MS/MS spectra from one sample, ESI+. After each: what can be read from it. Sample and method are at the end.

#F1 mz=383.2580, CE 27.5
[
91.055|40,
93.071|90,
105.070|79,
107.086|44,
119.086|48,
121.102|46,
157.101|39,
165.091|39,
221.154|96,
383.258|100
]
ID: Likely formula C25H34O3 ([M+H]+, ion C25H35O3+).
Structure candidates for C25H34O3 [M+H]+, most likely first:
- 5,6-epoxy-3-hydroxy-5,6-dihydro-12'-apo-beta-caroten-12'-al, CC(C=O)=CC=CC=C(C)C=CC=C(C)C=CC12OC1(C)CC(O)CC2(C)C (0.25)
- CC(C=O)=CC=CC=C(C)C=CC=C(C)C=C=C1C(C)(C)CC(O)CC1(C)O (0.04)
- CC(C=CC=C(C)C=CC1=C(C)C(=O)C(O)CC1(C)C)=CC=CC=C(C)CO (in silico) (0.03)
- other (0.68)

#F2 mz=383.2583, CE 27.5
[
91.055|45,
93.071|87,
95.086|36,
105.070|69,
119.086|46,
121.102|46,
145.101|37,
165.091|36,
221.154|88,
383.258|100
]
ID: Likely formula C25H34O3 ([M+H]+, ion C25H35O3+). Likely class: Prenol lipids.
Structure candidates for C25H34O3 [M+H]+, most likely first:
- 5,6-epoxy-3-hydroxy-5,6-dihydro-12'-apo-beta-caroten-12'-al, CC(C=O)=CC=CC=C(C)C=CC=C(C)C=CC12OC1(C)CC(O)CC2(C)C (0.25)
- CC(C=O)=CC=CC=C(C)C=CC=C(C)C=C=C1C(C)(C)CC(O)CC1(C)O (0.04)
- CC(C=CC=C(C)C=CC1=C(C)C(=O)C(O)CC1(C)C)=CC=CC=C(C)CO (in silico) (0.03)
- other (0.68)

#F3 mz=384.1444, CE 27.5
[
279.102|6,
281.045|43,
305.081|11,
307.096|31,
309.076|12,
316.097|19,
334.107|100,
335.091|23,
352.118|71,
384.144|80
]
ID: The ion is C21H22NO6+. Likely class: Anthracenes.

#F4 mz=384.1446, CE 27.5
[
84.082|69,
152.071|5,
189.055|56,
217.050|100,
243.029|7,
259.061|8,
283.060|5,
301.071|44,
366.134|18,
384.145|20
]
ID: Likely formula C21H21NO6 ([M+H]+, ion C21H22NO6+).

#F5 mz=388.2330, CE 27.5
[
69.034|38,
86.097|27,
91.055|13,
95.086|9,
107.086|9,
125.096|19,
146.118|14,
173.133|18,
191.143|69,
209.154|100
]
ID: The ion is C19H34NO7+.

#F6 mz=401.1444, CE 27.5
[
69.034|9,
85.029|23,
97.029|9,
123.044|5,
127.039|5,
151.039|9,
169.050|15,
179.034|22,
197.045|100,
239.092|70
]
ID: Likely formula C18H24O10 ([M+H]+, ion C18H25O10+).

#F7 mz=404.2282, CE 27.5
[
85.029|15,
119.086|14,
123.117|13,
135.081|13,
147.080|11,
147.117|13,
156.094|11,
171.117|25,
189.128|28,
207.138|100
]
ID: The ion is C19H34NO8+.

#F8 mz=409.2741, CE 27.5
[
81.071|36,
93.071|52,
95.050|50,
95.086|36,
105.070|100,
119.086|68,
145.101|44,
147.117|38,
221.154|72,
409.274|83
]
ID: The ion is C27H37O3+.

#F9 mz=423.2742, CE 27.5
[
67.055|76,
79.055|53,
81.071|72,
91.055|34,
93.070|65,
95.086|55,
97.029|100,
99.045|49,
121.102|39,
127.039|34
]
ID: The ion is C24H39O6+.

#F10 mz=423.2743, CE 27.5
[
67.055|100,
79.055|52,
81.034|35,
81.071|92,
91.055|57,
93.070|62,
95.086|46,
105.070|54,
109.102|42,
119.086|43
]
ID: The ion is C24H39O6+.

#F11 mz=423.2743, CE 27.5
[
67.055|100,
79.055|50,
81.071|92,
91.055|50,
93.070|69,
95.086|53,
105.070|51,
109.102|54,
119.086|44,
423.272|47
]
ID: The ion is C24H39O6+.

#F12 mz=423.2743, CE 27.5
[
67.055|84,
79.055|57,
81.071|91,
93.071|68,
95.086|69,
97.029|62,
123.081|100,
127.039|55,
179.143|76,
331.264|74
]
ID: The ion is C24H39O6+.

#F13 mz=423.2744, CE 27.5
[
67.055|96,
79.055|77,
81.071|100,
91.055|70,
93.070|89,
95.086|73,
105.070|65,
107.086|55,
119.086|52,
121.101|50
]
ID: The ion is C24H39O6+.

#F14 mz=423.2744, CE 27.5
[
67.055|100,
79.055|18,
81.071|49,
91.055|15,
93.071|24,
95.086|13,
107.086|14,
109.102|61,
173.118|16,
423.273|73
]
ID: The ion is C24H39O6+.

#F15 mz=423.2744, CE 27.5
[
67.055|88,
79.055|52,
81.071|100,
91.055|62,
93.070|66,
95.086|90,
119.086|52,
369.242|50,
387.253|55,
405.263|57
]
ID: The ion is C24H39O6+.

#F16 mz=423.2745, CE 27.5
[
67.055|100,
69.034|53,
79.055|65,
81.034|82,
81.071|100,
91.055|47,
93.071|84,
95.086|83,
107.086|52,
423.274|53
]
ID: The ion is C24H39O6+.

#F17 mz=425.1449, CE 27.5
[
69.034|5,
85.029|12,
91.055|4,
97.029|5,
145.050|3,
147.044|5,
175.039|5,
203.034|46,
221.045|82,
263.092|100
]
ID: Likely formula C20H24O10 ([M+H]+, ion C20H25O10+).
Structure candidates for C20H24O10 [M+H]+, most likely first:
- CC(C)(OC1OC(CO)C(O)C(O)C1O)C1Cc2c(cc3oc(=O)ccc3c2O)O1 (0.08)
- CC(C)(OC1OC(CO)C(O)C(O)C1O)C1Cc2cc3ccc(=O)oc3c(O)c2O1 (0.05)
- other (0.87)

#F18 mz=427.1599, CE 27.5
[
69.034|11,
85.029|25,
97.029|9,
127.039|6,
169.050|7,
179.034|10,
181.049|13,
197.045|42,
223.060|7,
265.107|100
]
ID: Likely formula C20H26O10 ([M+H]+, ion C20H27O10+).

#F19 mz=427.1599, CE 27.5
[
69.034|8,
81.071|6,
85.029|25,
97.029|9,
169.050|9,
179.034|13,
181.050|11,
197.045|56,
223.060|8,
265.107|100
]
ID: Likely formula C20H26O10 ([M+H]+, ion C20H27O10+).

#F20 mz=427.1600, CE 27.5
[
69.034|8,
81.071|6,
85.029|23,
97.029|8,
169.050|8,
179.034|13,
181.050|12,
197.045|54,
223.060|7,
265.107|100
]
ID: Likely formula C20H26O10 ([M+H]+, ion C20H27O10+).

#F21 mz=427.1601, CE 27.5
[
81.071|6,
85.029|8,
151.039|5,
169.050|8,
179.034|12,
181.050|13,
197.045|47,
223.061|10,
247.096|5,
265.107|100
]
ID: Likely formula C20H26O10 ([M+H]+, ion C20H27O10+).

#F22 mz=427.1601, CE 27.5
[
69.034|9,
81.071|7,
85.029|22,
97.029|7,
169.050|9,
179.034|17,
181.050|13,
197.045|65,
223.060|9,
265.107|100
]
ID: Likely formula C20H26O10 ([M+H]+, ion C20H27O10+).

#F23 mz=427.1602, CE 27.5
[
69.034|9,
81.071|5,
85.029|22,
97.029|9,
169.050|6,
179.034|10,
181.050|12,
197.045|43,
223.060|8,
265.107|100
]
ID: Likely formula C20H26O10 ([M+H]+, ion C20H27O10+).

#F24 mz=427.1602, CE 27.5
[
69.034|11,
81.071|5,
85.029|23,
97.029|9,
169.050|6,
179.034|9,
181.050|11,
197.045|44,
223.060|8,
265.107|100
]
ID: Likely formula C20H26O10 ([M+H]+, ion C20H27O10+).

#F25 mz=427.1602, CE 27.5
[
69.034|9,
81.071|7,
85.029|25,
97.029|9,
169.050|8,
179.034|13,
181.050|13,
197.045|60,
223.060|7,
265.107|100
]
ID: Likely formula C20H26O10 ([M+H]+, ion C20H27O10+).

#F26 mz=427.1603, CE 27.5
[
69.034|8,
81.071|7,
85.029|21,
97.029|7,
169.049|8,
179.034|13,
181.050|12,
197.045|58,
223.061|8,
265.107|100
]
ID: Likely formula C20H26O10 ([M+H]+, ion C20H27O10+).

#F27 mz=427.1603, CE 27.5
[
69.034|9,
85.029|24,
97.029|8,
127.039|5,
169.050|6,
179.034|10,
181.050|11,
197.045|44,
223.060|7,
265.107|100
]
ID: Likely formula C20H26O10 ([M+H]+, ion C20H27O10+).

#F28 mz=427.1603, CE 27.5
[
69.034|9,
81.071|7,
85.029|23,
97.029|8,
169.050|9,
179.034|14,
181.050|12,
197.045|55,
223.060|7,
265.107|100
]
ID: Likely formula C20H26O10 ([M+H]+, ion C20H27O10+).

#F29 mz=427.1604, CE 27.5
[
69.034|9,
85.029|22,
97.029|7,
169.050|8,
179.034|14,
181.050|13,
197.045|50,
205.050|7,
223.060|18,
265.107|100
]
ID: Likely formula C20H26O10 ([M+H]+, ion C20H27O10+).

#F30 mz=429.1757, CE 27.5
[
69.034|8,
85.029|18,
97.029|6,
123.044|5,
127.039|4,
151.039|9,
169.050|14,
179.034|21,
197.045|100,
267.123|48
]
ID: Likely formula C20H28O10 ([M+H]+, ion C20H29O10+). Likely class: Organooxygen compounds.

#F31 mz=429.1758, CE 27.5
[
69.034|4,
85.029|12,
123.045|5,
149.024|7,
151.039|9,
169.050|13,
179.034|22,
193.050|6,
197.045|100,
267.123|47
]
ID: Likely formula C20H28O10 ([M+H]+, ion C20H29O10+). Likely class: Organooxygen compounds.

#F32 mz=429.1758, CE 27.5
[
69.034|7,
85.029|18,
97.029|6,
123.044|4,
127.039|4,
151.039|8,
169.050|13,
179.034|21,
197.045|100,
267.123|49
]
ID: Likely formula C20H28O10 ([M+H]+, ion C20H29O10+). Likely class: Organooxygen compounds.

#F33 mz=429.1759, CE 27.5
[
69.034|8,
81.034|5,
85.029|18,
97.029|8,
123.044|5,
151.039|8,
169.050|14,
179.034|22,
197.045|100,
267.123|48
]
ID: Likely formula C20H28O10 ([M+H]+, ion C20H29O10+). Likely class: Organooxygen compounds.

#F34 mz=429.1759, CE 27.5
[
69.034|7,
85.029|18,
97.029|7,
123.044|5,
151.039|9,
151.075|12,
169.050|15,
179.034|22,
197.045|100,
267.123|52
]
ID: Likely formula C20H28O10 ([M+H]+, ion C20H29O10+). Likely class: Organooxygen compounds.

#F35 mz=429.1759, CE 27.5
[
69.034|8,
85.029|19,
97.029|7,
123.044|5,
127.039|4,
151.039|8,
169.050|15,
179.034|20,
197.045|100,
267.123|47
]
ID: Likely formula C20H28O10 ([M+H]+, ion C20H29O10+).

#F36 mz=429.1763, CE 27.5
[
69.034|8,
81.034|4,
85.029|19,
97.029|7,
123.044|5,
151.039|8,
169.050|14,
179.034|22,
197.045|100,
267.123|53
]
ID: Likely formula C20H28O10 ([M+H]+, ion C20H29O10+). Likely class: Organooxygen compounds.

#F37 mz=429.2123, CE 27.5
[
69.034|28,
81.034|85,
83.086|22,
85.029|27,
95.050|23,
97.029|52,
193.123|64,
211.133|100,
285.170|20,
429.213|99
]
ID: The ion is C21H33O9+.

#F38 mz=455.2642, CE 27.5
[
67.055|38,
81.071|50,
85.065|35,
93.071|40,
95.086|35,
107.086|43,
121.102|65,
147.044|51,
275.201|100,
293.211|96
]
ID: The ion is C24H39O8+.

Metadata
Organism listed for the study: Pleuropterus multiflorus
MS platform: Q Exactive
Project: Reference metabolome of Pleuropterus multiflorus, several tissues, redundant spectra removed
